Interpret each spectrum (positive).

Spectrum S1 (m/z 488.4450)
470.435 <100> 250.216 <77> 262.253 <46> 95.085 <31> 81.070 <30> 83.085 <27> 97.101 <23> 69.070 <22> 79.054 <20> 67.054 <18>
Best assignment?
Composition C32H58NO2+; not identified further. (p = 0.93). Retention time: 21.2 min.
Fragment ions: 67.054 C5H7+; 69.070 C5H9+; 79.054 C6H7+; 81.070 C6H9+; 83.085 C6H11+; 95.085 C7H11+; 97.101 C7H13+; 250.216 C16H28NO+; 262.253 C18H32N+; 470.435 C32H56NO+ (loss of H2O)

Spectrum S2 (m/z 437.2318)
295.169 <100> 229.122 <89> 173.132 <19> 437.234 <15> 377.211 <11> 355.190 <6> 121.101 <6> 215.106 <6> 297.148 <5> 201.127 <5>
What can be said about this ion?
Tentative composition C27H33O5+. (p = 0.58). Retention time: 21.3 min.
Fragment ions: 121.101 C9H13+; 173.132 C13H17+; 201.127 C14H17O+; 215.106 C14H15O2+; 229.122 C15H17O2+; 295.169 C20H23O2+; 297.148 C19H21O3+; 355.190 C22H27O4+ (loss of C5H6O); 377.211 C25H29O3+ (loss of C2H4O2); 437.234 C27H33O5+ (precursor)

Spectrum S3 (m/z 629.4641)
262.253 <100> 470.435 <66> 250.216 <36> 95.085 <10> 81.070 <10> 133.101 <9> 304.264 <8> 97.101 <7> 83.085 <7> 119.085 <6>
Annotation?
C34H66N2O6P+; most likely C34H65N2O6P as [M+H]+. No structure assigned. (p = 0.98). Retention time: 21.4 min.
Fragment ions: 81.070 C6H9+; 83.085 C6H11+; 95.085 C7H11+; 97.101 C7H13+; 119.085 C9H11+; 133.101 C10H13+; 250.216 C16H28NO+; 262.253 C18H32N+; 304.264 C20H34NO+; 470.435 C32H56NO+

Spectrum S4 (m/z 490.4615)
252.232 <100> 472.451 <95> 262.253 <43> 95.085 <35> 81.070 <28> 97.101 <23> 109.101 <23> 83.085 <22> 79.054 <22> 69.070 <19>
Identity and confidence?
Composition C32H60NO2+; not identified further. (p = 0.99). Retention time: 21.5 min.
Fragment ions: 69.070 C5H9+; 79.054 C6H7+; 81.070 C6H9+; 83.085 C6H11+; 95.085 C7H11+; 97.101 C7H13+; 109.101 C8H13+; 252.232 C16H30NO+; 262.253 C18H32N+; 472.451 C32H58NO+ (loss of H2O)

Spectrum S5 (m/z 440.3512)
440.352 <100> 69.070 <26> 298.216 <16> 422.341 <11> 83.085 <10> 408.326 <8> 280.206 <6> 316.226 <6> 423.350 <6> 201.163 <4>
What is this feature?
Composition C29H46NO2+; not identified further. (p = 0.93). Retention time: 21.6 min.
Fragment ions: 69.070 C5H9+; 83.085 C6H11+; 201.163 C15H21+; 280.206 C20H26N+; 298.216 C20H28NO+; 316.226 C20H30NO2+; 408.326 C28H42NO+ (loss of CH4O); 422.341 C29H44NO+ (loss of H2O); 423.350 C29H45NO+•; 440.352 C29H46NO2+ (precursor)

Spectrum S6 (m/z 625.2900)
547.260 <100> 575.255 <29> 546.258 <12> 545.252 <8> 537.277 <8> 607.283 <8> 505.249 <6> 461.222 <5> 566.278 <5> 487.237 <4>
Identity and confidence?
Ion C27H39F2N8O7+; neutral C27H38F2N8O7, RDBE 12; structure open. Retention time: 21.6 min.
Fragment ions: 461.222 C21H27F2N8O2+; 537.277 C23H37N8O7+ (loss of C4H2F2); 546.258 C26H35FN6O6+•; 547.260 C24H35N8O7+ (loss of C3H4F2); 575.255 C26H33F2N8O5+ (loss of CH6O2)

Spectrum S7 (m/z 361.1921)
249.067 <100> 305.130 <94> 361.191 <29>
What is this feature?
C21H30O3P+; most likely C21H29O3P as [M+H]+. No structure assigned. (p = 0.96). Retention time: 22.1 min.
Fragment ions: 249.067 C13H14O3P+; 305.130 C17H22O3P+ (loss of C4H8); 361.191 C21H30O3P+ (precursor)

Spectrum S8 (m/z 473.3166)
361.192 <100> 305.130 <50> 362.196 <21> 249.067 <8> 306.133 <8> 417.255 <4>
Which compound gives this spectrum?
C29H46O3P+; most likely C29H45O3P as [M+H]+. No structure assigned. (p = 0.94). Retention time: 22.1 min.
Chance of each structure for C29H45O3P [M+H]+: 0.25 CC(C)(C)c1ccc(OP(C)(=O)Oc2ccc(C(C)(C)C)cc2C(C)(C)C)c(C(C)(C)C)c1; 0.14 bis(2,4-ditert-butylphenyl) methyl phosphite, COP(Oc1ccc(C(C)(C)C)cc1C(C)(C)C)Oc1ccc(C(C)(C)C)cc1C(C)(C)C; 0.11 Cc1cc(C(C)(C)C)c(OP(O)Oc2ccc(C(C)(C)C)cc2C(C)(C)C)c(C(C)(C)C)c1; 0.50 not listed
Fragment ions: 249.067 C13H14O3P+; 305.130 C17H22O3P+; 361.192 C21H30O3P+

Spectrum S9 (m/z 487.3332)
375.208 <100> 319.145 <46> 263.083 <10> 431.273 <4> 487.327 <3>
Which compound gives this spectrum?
C30H48O3P+; most likely C30H47O3P as [M+H]+. No structure assigned. (p = 0.97). Retention time: 22.4 min.
Chance of each structure for C30H47O3P [M+H]+: 0.08 CCP(=O)(Oc1ccc(C(C)(C)C)cc1C(C)(C)C)Oc1ccc(C(C)(C)C)cc1C(C)(C)C (in silico); 0.06 bis(2,4-ditert-butyl-6-methylphenyl) hydrogen phosphite, Cc1cc(C(C)(C)C)cc(C(C)(C)C)c1OP(O)Oc1c(C)cc(C(C)(C)C)cc1C(C)(C)C; 0.04 bis(2,4-ditert-butylphenyl) ethyl phosphite, CCOP(Oc1ccc(C(C)(C)C)cc1C(C)(C)C)Oc1ccc(C(C)(C)C)cc1C(C)(C)C; 0.04 bis(2,6-ditert-butyl-4-methylphenyl) hydrogen phosphite, Cc1cc(C(C)(C)C)c(OP(O)Oc2c(C(C)(C)C)cc(C)cc2C(C)(C)C)c(C(C)(C)C)c1; 0.78 not listed
Fragment ions: 263.083 C14H16O3P+; 319.145 C18H24O3P+; 375.208 C22H32O3P+; 487.327 C30H48O3P+ (precursor)

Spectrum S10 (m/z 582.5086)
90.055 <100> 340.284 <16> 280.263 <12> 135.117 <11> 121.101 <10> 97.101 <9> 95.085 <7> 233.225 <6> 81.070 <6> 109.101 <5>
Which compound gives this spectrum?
C35H68NO5+; most likely C35H67NO5 as [M+H]+. No structure assigned. (p = 0.97). Retention time: 22.4 min.
Chance of each structure for C35H67NO5 [M+H]+: 0.20 COC(=O)CNC(=O)CC(CCCCCCCCCCCC(C)C)OC(=O)CCCCCCCCCCCC(C)C (in silico); 0.80 not listed
Fragment ions: 81.070 C6H9+; 90.055 C3H8NO2+; 95.085 C7H11+; 97.101 C7H13+; 109.101 C8H13+; 121.101 C9H13+; 135.117 C10H15+; 233.225 C17H29+; 280.263 C18H34NO+; 340.284 C20H38NO3+

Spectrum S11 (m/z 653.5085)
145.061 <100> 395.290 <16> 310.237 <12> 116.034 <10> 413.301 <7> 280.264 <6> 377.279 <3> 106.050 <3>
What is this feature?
C37H69N2O7+; most likely C37H68N2O7 as [M+H]+. No structure assigned. Class: Carboxylic acids and derivatives. (p = 1.00). Retention time: 23.0 min.
Chance of each structure for C37H68N2O7 [M+H]+: 0.46 CC(C)CCCCCCCC=CCCC(=O)OC(CCCCCCCCCCCC(C)C)CC(=O)NCC(=O)NC(CO)C(=O)O; 0.09 CCCCCC=CCCCCCCCC(=O)OC(CCCCCCCC)CCCCCCCC(=O)NCC(=O)NC(CO)C(=O)O; 0.45 not listed
Fragment ions: 116.034 C4H6NO3+; 145.061 C5H9N2O3+; 280.264 C18H34NO+; 310.237 C18H32NO3+; 395.290 C22H39N2O4+; 413.301 C22H41N2O5+

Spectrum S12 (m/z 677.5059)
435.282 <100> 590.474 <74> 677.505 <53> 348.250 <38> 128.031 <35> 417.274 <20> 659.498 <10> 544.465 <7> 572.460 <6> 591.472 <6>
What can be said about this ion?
C37H70N2NaO7+; most likely C37H70N2O7 as [M+Na]+. No structure assigned. (p = 0.96). Retention time: 23.8 min.
Chance of each structure for C37H70N2O7 [M+Na]+: 0.48 CC(C)CCCCCCCCCCCC(=O)OC(CCCCCCCCCCCC(C)C)CC(=O)NCC(=O)NC(CO)C(=O)O; 0.07 NAGlySer 15:0/17:0, CCCCCCCCCCCCCCC(=O)OC(CCCCCCCC)CCCCCCCC(=O)NCC(=O)NC(CO)C(=O)O; 0.05 CCCC(C)CCCCCCCCCC(CC(=O)NCC(=O)NC(CO)C(=O)O)OC(=O)CCCCCCCCCCCC(C)C; 0.40 not listed
Fragment ions: 128.031 C3H7NNaO3+; 348.250 C19H35NNaO3+; 435.282 C22H40N2NaO5+; 590.474 C34H65NNaO5+ (loss of C3H5NO2); 591.472 C35H63N2O5+ (loss of C2H7NaO2); 677.505 C37H70N2NaO7+ (precursor)

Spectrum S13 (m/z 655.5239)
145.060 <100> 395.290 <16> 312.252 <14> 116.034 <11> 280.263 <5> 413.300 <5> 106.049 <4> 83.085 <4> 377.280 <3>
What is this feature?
C37H71N2O7+; most likely C37H70N2O7 as [M+H]+. No structure assigned. (p = 0.98). Retention time: 23.8 min.
Chance of each structure for C37H70N2O7 [M+H]+: 0.49 CC(C)CCCCCCCCCCCC(=O)OC(CCCCCCCCCCCC(C)C)CC(=O)NCC(=O)NC(CO)C(=O)O; 0.08 NAGlySer 15:0/17:0, CCCCCCCCCCCCCCC(=O)OC(CCCCCCCC)CCCCCCCC(=O)NCC(=O)NC(CO)C(=O)O; 0.43 not listed
Fragment ions: 116.034 C4H6NO3+; 145.060 C5H9N2O3+; 280.263 C18H34NO+; 395.290 C22H39N2O4+; 413.300 C22H41N2O5+

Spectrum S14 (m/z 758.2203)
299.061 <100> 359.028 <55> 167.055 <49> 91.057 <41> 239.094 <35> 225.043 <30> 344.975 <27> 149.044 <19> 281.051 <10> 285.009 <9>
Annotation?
Unknown. Retention time: 24.0 min.

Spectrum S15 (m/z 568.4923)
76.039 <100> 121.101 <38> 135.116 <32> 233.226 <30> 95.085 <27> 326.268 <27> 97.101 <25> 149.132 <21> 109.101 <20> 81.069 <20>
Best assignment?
C34H66NO5+; most likely C34H65NO5 as [M+H]+. No structure assigned. Class: Carboxylic acids and derivatives. (p = 0.96). Retention time: 24.6 min.
Chance of each structure for C34H65NO5 [M+H]+: 0.48 CC(C)CCCCCCCCCCCC(=O)OC(CCCCCCCCCCCC(C)C)CC(=O)NCC(=O)O; 0.52 not listed
Fragment ions: 76.039 C2H6NO2+; 81.069 C6H9+; 95.085 C7H11+; 97.101 C7H13+; 109.101 C8H13+; 121.101 C9H13+; 135.116 C10H15+; 149.132 C11H17+; 233.226 C17H29+; 326.268 C19H36NO3+

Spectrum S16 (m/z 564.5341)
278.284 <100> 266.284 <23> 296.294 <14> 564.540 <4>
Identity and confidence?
C36H70NO3+; most likely C36H69NO3 as [M+H]+. No structure assigned. (p = 0.95). Retention time: 24.6 min.
Fragment ions: 266.284 C18H36N+; 278.284 C19H36N+; 296.294 C19H38NO+; 564.540 C36H70NO3+ (precursor)

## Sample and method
Source given for the study: environmental samples
Mass spectrometer: Q Exactive
Preparation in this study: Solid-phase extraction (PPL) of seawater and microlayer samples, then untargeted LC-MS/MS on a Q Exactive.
Extract: solid-phase extraction (PPL)
Setting: seaspray mesocosm
Material: dissolved organic matter
Dataset: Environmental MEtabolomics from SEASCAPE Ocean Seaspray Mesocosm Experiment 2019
